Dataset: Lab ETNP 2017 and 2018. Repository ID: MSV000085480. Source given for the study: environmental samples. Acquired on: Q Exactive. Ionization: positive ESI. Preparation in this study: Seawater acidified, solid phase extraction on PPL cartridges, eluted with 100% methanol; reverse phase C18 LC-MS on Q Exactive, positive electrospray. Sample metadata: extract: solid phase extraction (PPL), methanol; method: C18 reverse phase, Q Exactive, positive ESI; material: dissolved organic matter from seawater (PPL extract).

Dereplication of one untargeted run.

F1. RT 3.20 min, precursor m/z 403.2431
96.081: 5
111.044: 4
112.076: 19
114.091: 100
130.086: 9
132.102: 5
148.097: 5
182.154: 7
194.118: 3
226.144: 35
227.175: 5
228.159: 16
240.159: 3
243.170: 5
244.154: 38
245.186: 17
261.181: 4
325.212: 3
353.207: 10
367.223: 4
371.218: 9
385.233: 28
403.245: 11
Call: C19H35N2O7+; most likely C19H34N2O7 as [M+H]+. No structure assigned.
Annotated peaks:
96.081: C6H10N+
111.044: C6H7O2+
112.076: C6H10NO+
114.091: C6H12NO+
130.086: C6H12NO2+
132.102: C6H14NO2+
148.097: C6H14NO3+
182.154: C11H20NO+
226.144: C12H20NO3+
227.175: C12H23N2O2+
228.159: C12H22NO3+
243.170: C12H23N2O3+
244.154: C12H22NO4+
245.186: C12H25N2O3+
261.181: C12H25N2O4+
353.207: C18H29N2O5+
367.223: C19H31N2O5+
371.218: C18H31N2O6+
385.233: C19H33N2O6+
403.245: C19H35N2O7+ precursor

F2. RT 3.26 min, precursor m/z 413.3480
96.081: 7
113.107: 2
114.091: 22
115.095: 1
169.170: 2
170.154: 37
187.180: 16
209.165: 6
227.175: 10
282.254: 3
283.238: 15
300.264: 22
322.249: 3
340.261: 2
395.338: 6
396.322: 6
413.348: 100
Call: C22H45N4O3+; most likely C22H44N4O3 as [M+H]+. No structure assigned.
Annotated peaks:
96.081: C6H10N+
113.107: C6H13N2+
114.091: C6H12NO+
169.170: C10H21N2+
170.154: C10H20NO+
187.180: C10H23N2O+
209.165: C12H21N2O+
227.175: C12H23N2O2+
282.254: C16H32N3O+
283.238: C16H31N2O2+
300.264: C16H34N3O2+
340.261: C18H34N3O3+
395.338: C22H43N4O2+
396.322: C22H42N3O3+
413.348: C22H45N4O3+ precursor
Ranked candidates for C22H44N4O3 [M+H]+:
CCCCNC(=O)CCCCCNC(=O)CCCCCNC(=O)CCCCCN (in silico): 0.11
other: 0.89

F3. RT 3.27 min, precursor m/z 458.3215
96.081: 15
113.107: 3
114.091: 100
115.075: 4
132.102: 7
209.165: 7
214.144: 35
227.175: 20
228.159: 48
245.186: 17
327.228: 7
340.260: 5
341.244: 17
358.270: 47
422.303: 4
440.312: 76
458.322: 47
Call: C23H44N3O6+; most likely C23H43N3O6 as [M+H]+. No structure assigned.
Annotated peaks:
96.081: C6H10N+
114.091: C6H12NO+
115.075: C6H11O2+
132.102: C6H14NO2+
209.165: C12H21N2O+
214.144: C11H20NO3+
227.175: C12H23N2O2+
228.159: C12H22NO3+
245.186: C12H25N2O3+
327.228: C17H31N2O4+
340.260: C18H34N3O3+
341.244: C18H33N2O4+
358.270: C18H36N3O4+
440.312: C23H42N3O5+
458.322: C23H44N3O6+ precursor
Ranked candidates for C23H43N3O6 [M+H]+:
CC(C)(C)OC(=O)NCCCCCC(=O)NCCCCCC(=O)NCCCCCC(=O)O: 0.28
other: 0.72

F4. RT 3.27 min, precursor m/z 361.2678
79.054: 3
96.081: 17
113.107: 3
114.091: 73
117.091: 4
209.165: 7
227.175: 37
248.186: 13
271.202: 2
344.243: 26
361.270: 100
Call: Level 4: C18H36N2O5 | [M+H]+.
Annotated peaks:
79.054: C6H7+
96.081: C6H10N+
114.091: C6H12NO+
117.091: C6H13O2+
227.175: C12H23N2O2+
248.186: C12H26NO4+
344.243: C18H34NO5+
361.270: C18H37N2O5+ precursor

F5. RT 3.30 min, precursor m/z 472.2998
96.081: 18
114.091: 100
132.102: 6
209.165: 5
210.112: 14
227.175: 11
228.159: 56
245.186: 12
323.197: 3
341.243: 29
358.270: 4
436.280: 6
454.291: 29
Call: C23H42N3O7+; most likely C23H41N3O7 as [M+H]+. No structure assigned.
Annotated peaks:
96.081: C6H10N+
114.091: C6H12NO+
132.102: C6H14NO2+
209.165: C12H21N2O+
210.112: C11H16NO3+
227.175: C12H23N2O2+
228.159: C12H22NO3+
245.186: C12H25N2O3+
341.243: C18H33N2O4+
436.280: C23H38N3O5+
454.291: C23H40N3O6+

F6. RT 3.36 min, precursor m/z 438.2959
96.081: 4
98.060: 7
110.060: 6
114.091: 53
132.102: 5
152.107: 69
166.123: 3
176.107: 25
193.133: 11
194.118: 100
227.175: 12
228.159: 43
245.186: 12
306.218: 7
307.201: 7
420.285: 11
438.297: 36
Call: C23H40N3O5+; most likely C23H39N3O5 as [M+H]+. No structure assigned.
Annotated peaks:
96.081: C6H10N+
98.060: C5H8NO+
110.060: C6H8NO+
114.091: C6H12NO+
132.102: C6H14NO2+
152.107: C9H14NO+
176.107: C11H14NO+
193.133: C11H17N2O+
194.118: C11H16NO2+
227.175: C12H23N2O2+
228.159: C12H22NO3+
245.186: C12H25N2O3+
306.218: C17H28N3O2+
307.201: C17H27N2O3+
420.285: C23H38N3O4+
438.297: C23H40N3O5+ precursor

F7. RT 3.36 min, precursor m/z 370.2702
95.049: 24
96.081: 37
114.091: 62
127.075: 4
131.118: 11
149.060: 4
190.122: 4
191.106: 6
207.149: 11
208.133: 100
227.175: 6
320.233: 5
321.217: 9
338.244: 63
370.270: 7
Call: C19H36N3O4+; most likely C19H35N3O4 as [M+H]+. No structure assigned.
Annotated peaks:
95.049: C6H7O+
96.081: C6H10N+
114.091: C6H12NO+
127.075: C7H11O2+
131.118: C6H15N2O+
149.060: C9H9O2+
191.106: C12H15O2+
207.149: C12H19N2O+
208.133: C12H18NO2+
227.175: C12H23N2O2+
320.233: C18H30N3O2+
321.217: C18H29N2O3+
338.244: C18H32N3O3+
370.270: C19H36N3O4+ precursor

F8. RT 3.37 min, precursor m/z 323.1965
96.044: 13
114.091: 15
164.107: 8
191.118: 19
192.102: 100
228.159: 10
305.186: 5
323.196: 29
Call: C17H27N2O4+; most likely C17H26N2O4 as [M+H]+. No structure assigned.
Annotated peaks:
96.044: C5H6NO+
114.091: C6H12NO+
164.107: C10H14NO+
191.118: C11H15N2O+
192.102: C11H14NO2+
228.159: C12H22NO3+
305.186: C17H25N2O3+
323.196: C17H27N2O4+ precursor

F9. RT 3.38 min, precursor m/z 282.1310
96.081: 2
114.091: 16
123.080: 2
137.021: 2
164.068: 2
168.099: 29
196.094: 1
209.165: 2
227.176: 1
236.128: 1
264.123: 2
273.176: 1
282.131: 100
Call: C12H21NNaO5+; most likely C12H21NO5 as [M+Na]+. No structure assigned.
Annotated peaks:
96.081: C6H10N+
114.091: C6H12NO+
123.080: C8H11O+
137.021: C5H6NaO3+
164.068: C7H11NNaO2+
168.099: C7H15NNaO2+
196.094: C8H15NNaO3+
282.131: C12H21NNaO5+ precursor
Ranked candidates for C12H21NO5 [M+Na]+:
O=C(O)CCCCCCNC(=O)CCCC(=O)O (in silico): 0.10
COC(=O)C(CC(C)C)NC(=O)CCCC(=O)O: 0.08
other: 0.82

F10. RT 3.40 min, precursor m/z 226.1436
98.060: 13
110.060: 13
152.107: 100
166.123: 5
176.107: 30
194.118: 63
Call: C12H20NO3+; most likely C12H19NO3 as [M+H]+. No structure assigned.
Annotated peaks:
98.060: C5H8NO+
110.060: C6H8NO+
152.107: C9H14NO+
166.123: C10H16NO+
176.107: C11H14NO+
194.118: C11H16NO2+

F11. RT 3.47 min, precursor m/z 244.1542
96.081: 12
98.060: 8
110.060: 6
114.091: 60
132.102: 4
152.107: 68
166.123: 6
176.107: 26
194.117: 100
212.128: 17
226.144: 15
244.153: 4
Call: The ion is C12H22NO4+. Likely class: Fatty Acyls.
Annotated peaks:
96.081: C6H10N+
98.060: C5H8NO+
110.060: C6H8NO+
114.091: C6H12NO+
132.102: C6H14NO2+
152.107: C9H14NO+
166.123: C10H16NO+
176.107: C11H14NO+
194.117: C11H16NO2+
212.128: C11H18NO3+
226.144: C12H20NO3+
244.153: C12H22NO4+ precursor

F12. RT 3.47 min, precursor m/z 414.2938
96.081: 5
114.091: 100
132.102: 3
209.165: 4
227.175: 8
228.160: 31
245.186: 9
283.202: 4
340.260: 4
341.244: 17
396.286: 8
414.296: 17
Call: C21H40N3O5+; most likely C21H39N3O5 as [M+H]+. No structure assigned. Likely class: Fatty Acyls.
Annotated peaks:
96.081: C6H10N+
114.091: C6H12NO+
227.175: C12H23N2O2+
228.160: C12H22NO3+
245.186: C12H25N2O3+
340.260: C18H34N3O3+
341.244: C18H33N2O4+
396.286: C21H38N3O4+
414.296: C21H40N3O5+ precursor
Ranked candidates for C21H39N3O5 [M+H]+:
CCC(=O)NCCCCCC(=O)NCCCCCC(=O)NCCCCCC(=O)O (in silico): 0.19
other: 0.81
